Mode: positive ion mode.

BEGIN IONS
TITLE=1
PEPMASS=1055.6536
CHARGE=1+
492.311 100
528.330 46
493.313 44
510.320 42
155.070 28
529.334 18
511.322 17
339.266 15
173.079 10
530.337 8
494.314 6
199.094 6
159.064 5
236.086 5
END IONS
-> The ion is C62H91N2O12+. Estimated probability 0.92. Retention 529 s.
Peaks:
  m/z 155.070 C8H11O3+
  m/z 159.064 C7H11O4+
  m/z 173.079 C8H13O4+
  m/z 510.320 C31H44NO5+

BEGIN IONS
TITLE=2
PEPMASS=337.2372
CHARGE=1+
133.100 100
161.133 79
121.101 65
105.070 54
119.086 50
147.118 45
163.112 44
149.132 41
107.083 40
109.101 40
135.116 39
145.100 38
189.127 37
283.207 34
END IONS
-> The ion is C20H33O4+. Estimated probability 0.99. Retention 548 s.
Peaks:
  m/z 105.070 C8H9+
  m/z 109.101 C8H13+
  m/z 119.086 C9H11+
  m/z 121.101 C9H13+
  m/z 133.100 C10H13+
  m/z 135.116 C10H15+
  m/z 145.100 C11H13+
  m/z 147.118 C11H15+
  m/z 149.132 C11H17+
  m/z 161.133 C12H17+
  m/z 163.112 C11H15O+
  m/z 189.127 C13H17O+
  m/z 283.207 C20H27O+ (3 H2O lost)

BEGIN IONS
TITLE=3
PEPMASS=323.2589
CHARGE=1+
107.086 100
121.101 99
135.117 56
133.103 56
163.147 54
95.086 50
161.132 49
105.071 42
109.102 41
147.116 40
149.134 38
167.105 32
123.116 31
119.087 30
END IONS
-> The ion is C20H35O3+. Estimated probability 1.00. Retention 565 s.
Peaks:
  m/z 95.086 C7H11+
  m/z 105.071 C8H9+
  m/z 107.086 C8H11+
  m/z 109.102 C8H13+
  m/z 121.101 C9H13+
  m/z 123.116 C9H15+
  m/z 135.117 C10H15+
  m/z 147.116 C11H15+
  m/z 161.132 C12H17+
  m/z 163.147 C12H19+

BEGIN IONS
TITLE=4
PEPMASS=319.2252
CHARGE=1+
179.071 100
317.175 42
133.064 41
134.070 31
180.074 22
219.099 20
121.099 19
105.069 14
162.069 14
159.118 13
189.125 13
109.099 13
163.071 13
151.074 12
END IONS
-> The ion is C20H31O3+. Estimated probability 0.97. Retention 461 s.
Peaks:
  m/z 105.069 C8H9+
  m/z 133.064 C9H9O+
  m/z 151.074 C9H11O2+
  m/z 159.118 C12H15+
  m/z 179.071 C10H11O3+
  m/z 219.099 C13H15O3+

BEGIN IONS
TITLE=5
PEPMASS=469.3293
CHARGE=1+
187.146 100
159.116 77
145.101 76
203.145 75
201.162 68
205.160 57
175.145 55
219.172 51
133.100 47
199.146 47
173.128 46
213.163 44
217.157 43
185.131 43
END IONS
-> The ion is C30H45O4+. Likely class: Prenol lipids. Estimated probability 1.00. Retention 394 s.
Peaks:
  m/z 133.100 C10H13+
  m/z 145.101 C11H13+
  m/z 159.116 C12H15+
  m/z 185.131 C14H17+
  m/z 187.146 C14H19+
  m/z 199.146 C15H19+
  m/z 201.162 C15H21+
  m/z 213.163 C16H21+
  m/z 217.157 C15H21O+
  m/z 219.172 C15H23O+

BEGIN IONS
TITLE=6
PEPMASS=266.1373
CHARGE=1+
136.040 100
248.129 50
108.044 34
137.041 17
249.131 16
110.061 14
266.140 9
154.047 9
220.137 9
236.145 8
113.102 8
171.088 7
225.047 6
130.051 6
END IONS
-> The ion is C14H20NO4+. Likely class: Benzene and substituted derivatives. Estimated probability 0.96. Retention 406 s.
Peaks:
  m/z 108.044 C6H6NO+
  m/z 110.061 C6H8NO+
  m/z 136.040 C7H6NO2+
  m/z 248.129 C14H18NO3+ (H2O lost)
  m/z 266.140 precursor

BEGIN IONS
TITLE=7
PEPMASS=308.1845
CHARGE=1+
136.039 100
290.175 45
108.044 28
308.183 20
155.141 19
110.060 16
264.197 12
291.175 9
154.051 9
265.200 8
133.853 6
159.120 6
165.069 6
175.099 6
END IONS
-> C17H26NO4+; most likely C17H25NO4 as [M+H]+. No structure assigned. Estimated probability 0.94. Retention 529 s.
Structure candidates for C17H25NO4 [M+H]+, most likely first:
  5-(decanoylamino)-2-hydroxybenzoic acid, CCCCCCCCCC(=O)Nc1ccc(O)c(C(=O)O)c1: 0.10
  4-(decanoylamino)-2-hydroxybenzoic acid, CCCCCCCCCC(=O)Nc1ccc(C(=O)O)c(O)c1: 0.05
  not listed: 0.85
Peaks:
  m/z 108.044 C6H6NO+
  m/z 110.060 C6H8NO+
  m/z 136.039 C7H6NO2+
  m/z 165.069 C13H9+
  m/z 264.197 C16H26NO2+ (CO2 lost)
  m/z 290.175 C17H24NO3+ (H2O lost)
  m/z 308.183 precursor

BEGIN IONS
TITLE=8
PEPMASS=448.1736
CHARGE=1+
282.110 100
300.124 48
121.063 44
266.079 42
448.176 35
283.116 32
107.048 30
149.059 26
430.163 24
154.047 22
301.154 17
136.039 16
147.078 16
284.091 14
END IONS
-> The ion is C26H26NO6+. Estimated probability 0.98. Retention 429 s.
Peaks:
  m/z 107.048 C7H7O+
  m/z 121.063 C8H9O+
  m/z 136.039 C7H6NO2+
  m/z 149.059 C9H9O2+
  m/z 266.079 C16H12NO3+
  m/z 282.110 C17H16NO3+
  m/z 284.091 C16H14NO4+
  m/z 300.124 C17H18NO4+
  m/z 430.163 C26H24NO5+ (H2O lost)
  m/z 448.176 precursor

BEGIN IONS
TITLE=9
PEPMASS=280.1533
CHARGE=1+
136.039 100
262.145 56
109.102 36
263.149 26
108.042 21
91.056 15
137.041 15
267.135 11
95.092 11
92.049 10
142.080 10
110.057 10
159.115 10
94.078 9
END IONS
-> The ion is C15H22NO4+. Estimated probability 0.99. Retention 450 s.
Peaks:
  m/z 92.049 C6H6N+
  m/z 109.102 C8H13+
  m/z 136.039 C7H6NO2+
  m/z 262.145 C15H20NO3+ (H2O lost)

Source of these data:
Organism: Homo sapiens
Mass spectrometer: maXis
Study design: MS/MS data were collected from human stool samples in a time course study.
Material: stool
Method: maXis instrument, MS/MS
Dataset: Human Stool Study from Human Stool
Accession: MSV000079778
